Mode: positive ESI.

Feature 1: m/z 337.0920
89.038 26
117.032 55 C8H5O+
135.044 203 C8H7O2+
145.028 181 C9H5O2+
146.028 23
163.039 999 C9H7O3+
164.041 77
Assignment: Ion C16H17O8+, likely [M+H]+ of C16H16O8; structure open. Class: Cinnamic acids and derivatives. Retention 198 s.
Ranked candidates for C16H16O8 [M+H]+: 0.14 Dactylifric acid, O=C(C=Cc1ccc(O)c(O)c1)OC1C=C(C(=O)O)CC(O)C1O; 0.09 3-Caffeoylquinic acid lactone, O=C(C=Cc1ccc(O)c(O)c1)OC1CC2(O)CC(OC2=O)C1O; 0.07 4-o-caffeoylshikimic acid, O=C(C=Cc1ccc(O)c(O)c1)OC1C(O)C=C(C(=O)O)CC1O; 0.05 O=C(C=Cc1ccc(O)c(O)c1)OC12CC(O)C(O)C(C1)OC2=O; 0.65 other

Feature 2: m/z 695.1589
145.028 51 C9H5O2+
163.040 108 C9H7O3+
177.054 126 C10H9O3+
327.133 196 C21H20NaO2+
328.138 39
337.092 115 C16H17O8+
359.074 999
360.076 167
377.084 60
391.096 53
622.028 98
Assignment: Ion formula C32H32NaO16+; adduct and structure open. Another ion of the same compound would help confirm this. Retention 204 s.

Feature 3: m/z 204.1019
107.072 326 C7H9N+•
125.044 50
132.079 69
134.059 47 C8H8NO+ loss of C4H6O
144.081 205 C10H10N+ loss of C2H4O2
145.080 47
157.088 44 C11H11N+•
158.095 205 C11H12N+ loss of CH2O2
159.102 44
186.091 130 C12H12NO+ loss of H2O
187.096 58
204.102 999 precursor
Assignment: Ion formula C12H14NO2+; adduct and structure open. Retention 23 s.
Ranked candidates for C12H13NO2 [M+H]+: 0.11 Cc1ccc(Cc2ccc(CO)o2)cn1 (in silico); 0.89 other

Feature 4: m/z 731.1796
163.039 139 C9H7O3+
359.072 22
374.076 31
377.085 999
378.089 206
379.090 29
585.110 22
Assignment: Ion formula C32H36NaO18+; adduct and structure open. Class: Organooxygen compounds. Retention 127 s.

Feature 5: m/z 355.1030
117.033 57 C8H5O+
135.043 212 C8H7O2+
145.028 135 C9H5O2+
163.039 999 C9H7O3+
164.043 78
Assignment: Putatively Chlorogenic Acid (C16H18O9, [M+H]+): O=C(C=Cc1ccc(O)c(O)c1)OC1CC(O)(C(=O)O)CC(O)C1O Ambiguous: Cryptochlorogenic acid (O=C(C=Cc1ccc(O)c(O)c1)OC1C(O)CC(O)(C(=O)O)CC1O) fits too. Retention 53 s.

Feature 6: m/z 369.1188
117.033 112 C8H5O+
135.042 23
145.028 674 C9H5O2+
146.031 38
149.060 141 C9H9O2+
163.041 30
177.055 999 C10H9O3+
178.058 140
Assignment: [M+H]+ of C17H20O9: 3-O-Feruloylquinic acid, COc1cc(C=CC(=O)OC2CC(O)(C(=O)O)CC(O)C2O)ccc1O, or an isomer much like it. Retention 202 s.
Ranked candidates for C17H20O9 [M+H]+: 0.36 3-O-Feruloylquinic acid, COc1cc(C=CC(=O)OC2CC(O)(C(=O)O)CC(O)C2O)ccc1O; 0.08 COc1ccc(C=CC(=O)OC2CC(O)(C(=O)O)CC(O)C2O)cc1O; 0.04 4-Feruloylquinic acid, COc1cc(C=CC(=O)OC2C(O)CC(O)(C(=O)O)CC2O)ccc1O; 0.52 other

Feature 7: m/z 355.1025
117.032 59 C8H5O+
135.044 206 C8H7O2+
145.029 125 C9H5O2+
163.039 999 C9H7O3+
164.042 79
Assignment: [M+H]+, C16H18O9, O=C(C=Cc1ccc(O)c(O)c1)OC1CC(O)(C(=O)O)CC(O)C1O, Chlorogenic Acid [level 2] The isomer Cryptochlorogenic acid (O=C(C=Cc1ccc(O)c(O)c1)OC1C(O)CC(O)(C(=O)O)CC1O) fits about as well. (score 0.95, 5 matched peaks). Retention 123 s.

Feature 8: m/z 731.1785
163.038 180 C9H7O3+
164.045 24
185.020 44 C9H6NaO3+
197.042 37
215.053 121
377.085 999
378.088 149
379.095 31
Assignment: Ion formula C32H36NaO18+; adduct and structure open. Retention 53 s.

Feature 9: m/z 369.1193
89.038 45 C7H5+
117.033 125 C8H5O+
135.043 116 C8H7O2+
145.028 579 C9H5O2+
146.029 75
149.060 152 C9H9O2+
163.039 658 C9H7O3+
164.042 55
177.055 999 C10H9O3+
178.058 96
Assignment: [M+H]+ of C17H20O9: 3-O-Feruloylquinic acid, COc1cc(C=CC(=O)OC2CC(O)(C(=O)O)CC(O)C2O)ccc1O, or an isomer much like it. Class: Organooxygen compounds. Retention 206 s.
Ranked candidates for C17H20O9 [M+H]+: 0.36 3-O-Feruloylquinic acid, COc1cc(C=CC(=O)OC2CC(O)(C(=O)O)CC(O)C2O)ccc1O; 0.08 COc1ccc(C=CC(=O)OC2CC(O)(C(=O)O)CC(O)C2O)cc1O; 0.04 4-Feruloylquinic acid, COc1cc(C=CC(=O)OC2C(O)CC(O)(C(=O)O)CC2O)ccc1O; 0.52 other

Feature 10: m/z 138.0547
65.038 29 C5H5+ loss of C2H3NO2
78.034 78 C5H4N+ loss of C2H4O2
79.042 46
80.048 20
92.049 363 C6H6N+ loss of CH2O2
93.056 134
94.065 510 C6H8N+ loss of CO2
95.068 48
96.045 71 C5H6NO+ loss of C2H2O
110.060 246 C6H8NO+ loss of CO
111.030 11
111.063 14
120.044 12
125.046 80 C6H7NO2+•
136.039 23
138.055 999 precursor
Assignment: Ion formula C7H8NO2+; adduct and structure open. Class: Pyridines and derivatives. Retention 16 s.

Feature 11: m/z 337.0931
117.033 55 C8H5O+
135.044 175 C8H7O2+
145.029 155 C9H5O2+
163.039 999 C9H7O3+
164.042 106
181.050 30
Assignment: Ion C16H17O8+, likely [M+H]+ of C16H16O8; structure open. Class: Cinnamic acids and derivatives. Retention 201 s.
Ranked candidates for C16H16O8 [M+H]+: 0.14 Dactylifric acid, O=C(C=Cc1ccc(O)c(O)c1)OC1C=C(C(=O)O)CC(O)C1O; 0.09 3-Caffeoylquinic acid lactone, O=C(C=Cc1ccc(O)c(O)c1)OC1CC2(O)CC(OC2=O)C1O; 0.07 4-o-caffeoylshikimic acid, O=C(C=Cc1ccc(O)c(O)c1)OC1C(O)C=C(C(=O)O)CC1O; 0.05 O=C(C=Cc1ccc(O)c(O)c1)OC12CC(O)C(O)C(C1)OC2=O; 0.65 other

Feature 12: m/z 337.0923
89.037 47
117.033 79 C8H5O+
135.044 290 C8H7O2+
145.029 181 C9H5O2+
146.033 38
163.038 999 C9H7O3+
164.043 136
Assignment: Ion C16H17O8+, likely [M+H]+ of C16H16O8; structure open. Class: Cinnamic acids and derivatives. Retention 200 s.
Ranked candidates for C16H16O8 [M+H]+: 0.14 Dactylifric acid, O=C(C=Cc1ccc(O)c(O)c1)OC1C=C(C(=O)O)CC(O)C1O; 0.09 3-Caffeoylquinic acid lactone, O=C(C=Cc1ccc(O)c(O)c1)OC1CC2(O)CC(OC2=O)C1O; 0.07 4-o-caffeoylshikimic acid, O=C(C=Cc1ccc(O)c(O)c1)OC1C(O)C=C(C(=O)O)CC1O; 0.05 O=C(C=Cc1ccc(O)c(O)c1)OC12CC(O)C(O)C(C1)OC2=O; 0.65 other

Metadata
Sample origin: Coffea arabica
MS platform: maXis
Study design: Coffee products (ground, whole-bean and brewed) were profiled by untargeted LC-MS/MS as part of a food metabolomics class project. The design compares solid coffee extracts with brewed liquid coffee extracts across commercial products.
Sample: latitude and longitude as deposited: 32.87 N, 117.23 W; extract: ethanol-water (19:1); coffee form: whole beans; material: solid coffee (ground or whole beans); method: C18 reverse phase UHPLC, maXis Impact HD, ESI positive
Data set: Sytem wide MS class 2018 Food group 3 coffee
